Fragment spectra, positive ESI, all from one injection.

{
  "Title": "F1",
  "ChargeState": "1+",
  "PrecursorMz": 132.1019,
  "peaks": [[87.044, 1000, "C4H7O2+ (loss of C2H7N)"], [132.103, 642, "C6H14NO2+ (precursor)"], [114.091, 333, "C6H12NO+ (loss of H2O)"], [127.050, 173], [86.059, 119, "C4H8NO+ (loss of C2H6O)"], [69.033, 86, "C4H5O+ (loss of C2H9NO)"], [114.066, 83], [121.967, 83], [123.964, 81], [58.065, 36]]
}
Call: [M+H]+ of C6H13NO2; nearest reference CCNCCCC(=O)O, or a close isomer. The isomer 2-(ethylamino)-2-methylpropanoic acid (CCNC(C)(C)C(=O)O) fits about as well. Eluted at 10.4 min.

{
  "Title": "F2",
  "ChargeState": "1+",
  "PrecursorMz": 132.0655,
  "peaks": [[72.045, 1000, "C3H6NO+ (loss of C2H4O2)"], [114.055, 739, "C5H8NO2+ (loss of H2O)"], [90.055, 454, "C3H8NO2+ (loss of C2H2O)"], [55.018, 155, "C3H3O+ (loss of C2H7NO2)"], [86.060, 136, "C4H8NO+ (loss of CH2O2)"], [114.091, 112], [58.065, 84, "C3H8N+ (loss of C2H2O3)"], [60.045, 67, "C2H6NO+ (loss of C3H4O2)"], [115.099, 62], [88.075, 33, "C4H10NO+ (loss of CO2)"]]
}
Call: C5H9NO3, [M+H]+: 5-aminolevulinic acid or an isomer (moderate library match). NCC(=O)CCC(=O)O. Eluted at 8.6 min.

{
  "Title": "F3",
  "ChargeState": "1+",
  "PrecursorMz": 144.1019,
  "peaks": [[144.101, 1000, "C7H14NO2+ (precursor)"], [81.070, 381, "C6H9+ (loss of CH5NO2)"], [109.065, 170], [126.092, 155], [79.055, 134, "C6H7+ (loss of CH7NO2)"], [67.054, 27, "C5H7+ (loss of C2H7NO2)"], [53.039, 23, "C4H5+ (loss of C3H9NO2)"], [98.060, 21], [98.096, 21, "C6H12N+ (loss of CH2O2)"], [127.075, 19]]
}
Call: [M+H]+ of C7H13NO2. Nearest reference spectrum 2-amino-2-cyclopentylacetic acid, NC(C(=O)O)C1CCCC1; the fit is partial, so an isomer is as likely. Ambiguous: 1-Aminocyclohexanecarboxylic acid (NC1(C(=O)O)CCCCC1) fits too. Eluted at 18.3 min.

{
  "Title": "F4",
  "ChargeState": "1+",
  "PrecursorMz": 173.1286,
  "peaks": [[114.091, 1000, "C6H12NO+ (piece *CCCCNC(C)=O)"], [72.081, 576, "C4H10N+"], [131.117, 488, "C6H15N2O+ (loss of C2H2O)"], [173.129, 169, "C8H17N2O2+ (precursor)"], [130.159, 148], [57.070, 78], [90.037, 58], [72.044, 44, "C3H6NO+"], [113.108, 40, "C6H13N2+ (loss of C2H4O2)"], [116.920, 36]]
}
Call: [M+H]+ of N-(4-acetamidobutyl)acetamide (C8H16N2O2); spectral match. CC(=O)NCCCCNC(C)=O. Eluted at 6.2 min.

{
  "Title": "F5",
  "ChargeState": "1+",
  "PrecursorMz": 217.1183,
  "peaks": [[84.044, 1000, "C4H6NO+"], [112.076, 991, "C6H10NO+"], [70.065, 844, "C4H8N+"], [130.050, 396, "C5H8NO3+ (loss of C4H9NO)"], [129.103, 196, "C6H13N2O+ (loss of C3H4O3)"], [175.107, 196, "C7H15N2O3+ (loss of C2H2O)"], [171.113, 195, "C8H15N2O2+ (loss of CH2O2)"], [158.081, 188, "C7H12NO3+ (loss of C2H5NO)"], [157.098, 174, "C7H13N2O2+ (loss of C2H4O2)"], [199.107, 104, "C9H15N2O3+ (loss of H2O)"]]
}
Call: C9H17N2O4+ fits the precursor and fragments; [M+H]+ of C9H16N2O4. Structure not assigned. Eluted at 7.7 min.

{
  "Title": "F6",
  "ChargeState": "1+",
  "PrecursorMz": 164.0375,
  "peaks": [[76.022, 1000, "C2H6NS+ (loss of C3H4O3)"], [122.027, 967, "C3H8NO2S+ (loss of C2H2O)"], [58.995, 756, "C2H3S+"], [105.001, 230, "C3H5O2S+ (loss of C2H5NO)"], [100.024, 104], [118.035, 95], [86.990, 66, "C3H3OS+ (loss of C2H7NO2)"], [164.038, 52, "C5H10NO3S+ (precursor)"], [85.035, 41], [53.978, 39]]
}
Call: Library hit: N-acetyl-l-cysteine; C5H9NO3S; [M+H]+; CC(=O)NC(CS)C(=O)O. Eluted at 4.2 min.

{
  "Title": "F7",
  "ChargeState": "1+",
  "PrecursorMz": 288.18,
  "peaks": [[85.065, 1000, "C5H9O+"], [288.178, 992, "C14H26NO5+ (precursor)"], [85.029, 621, "C4H5O2+"], [130.050, 503, "C5H8NO3+"], [84.044, 310, "C4H6NO+"], [67.054, 205, "C5H7+"], [69.070, 110, "C5H9+"], [57.070, 107, "C4H9+"], [229.107, 103, "C11H17O5+ (loss of C3H9N)"], [243.137, 99]]
}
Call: Level 3: CAR 7:1;O | C14H25NO5 | [M+H]+. Eluted at 5.1 min.

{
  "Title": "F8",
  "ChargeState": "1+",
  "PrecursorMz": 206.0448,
  "peaks": [[178.050, 1000, "C9H8NO3+ (loss of CO)"], [206.044, 946, "C10H8NO4+ (precursor)"], [132.045, 914, "C8H6NO+ (loss of C2H2O3)"], [148.052, 146], [104.049, 108, "C7H6N+"], [61.011, 80], [147.048, 64], [53.039, 61], [105.033, 24, "C7H5O+"]]
}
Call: [M+H]+ of xanthurenic acid (C10H7NO4); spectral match. O=C(O)c1cc(=O)c2cccc(O)c2[nH]1. Eluted at 10.8 min.

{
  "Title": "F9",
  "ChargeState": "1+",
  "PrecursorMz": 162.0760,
  "peaks": [[116.071, 1000, "C5H10NO2+ (loss of CH2O2)"], [120.065, 848, "C4H10NO3+ (loss of C2H2O)"], [74.060, 745, "C3H8NO+ (loss of C3H4O3)"], [103.039, 651, "C4H7O3+ (loss of C2H5NO)"], [85.028, 394, "C4H5O2+ (loss of C2H7NO2)"], [76.039, 275, "C2H6NO2+ (loss of C4H6O2)"], [102.055, 267, "C4H8NO2+ (loss of C2H4O2)"], [56.050, 239, "C3H6N+"], [60.045, 194], [84.044, 176, "C4H6NO+ (loss of C2H6O3)"]]
}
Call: Level 3: C6H11NO4 | [M+H]+ | CC(=O)NC(C(=O)O)C(C)O or isomer. Eluted at 8.7 min.

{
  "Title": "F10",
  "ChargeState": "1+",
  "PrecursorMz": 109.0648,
  "peaks": [[81.070, 1000, "C6H9+ (loss of CO)"], [79.055, 609, "C6H7+ (loss of CH2O)"], [53.039, 155, "C4H5+ (loss of C3H4O)"], [109.065, 111, "C7H9O+ (precursor)"], [53.002, 41], [67.054, 38, "C5H7+ (loss of C2H2O)"], [65.039, 36, "C5H5+ (loss of C2H4O)"]]
}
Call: Tentative: Benzyl alcohol (C7H8O, [M+H]+), OCc1ccccc1, or a close isomer. Eluted at 4.3 min.

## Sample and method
Sample origin: Homo sapiens
MS platform: Q Exactive
Material: urine
Extract: chloroform/methanol/water (1:3:1)
Smoking: NonSmoker
Clinical group: resistant hypertension patients
Method: pHILIC, Q Exactive, positive mode MS/MS
Dataset: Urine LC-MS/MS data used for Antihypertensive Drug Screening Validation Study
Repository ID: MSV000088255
